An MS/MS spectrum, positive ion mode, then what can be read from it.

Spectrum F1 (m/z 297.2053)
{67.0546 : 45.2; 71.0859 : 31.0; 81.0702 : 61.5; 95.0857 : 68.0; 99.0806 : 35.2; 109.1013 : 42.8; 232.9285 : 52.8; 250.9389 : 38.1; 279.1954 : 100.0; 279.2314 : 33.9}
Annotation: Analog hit: FA 18:3;O | [M+H]+ | delta +1.9793 | +O -CH2. Ion C17H29O4+, neutral C17H28O4. The formula is firmer than the structure. Eluted at 4.4 min.
Annotated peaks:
  279.1954 C17H27O3+ (H2O lost)
  109.1013 C8H13+ (C9H16O4 lost)
  99.0806 C6H11O+ (C11H18O3 lost)
  95.0857 C7H11+
  81.0702 C6H9+
  71.0859 C5H11+
  67.0546 C5H7+

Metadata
Organism or sample type: Homo sapiens
Mass spectrometer: Q Exactive
Method: C18 positive ESI, Q Exactive
Clinical group: healthy
Material: vagina
Extract: ethanol-water (9:1)
Title: Amerindians UrbanizationGradient
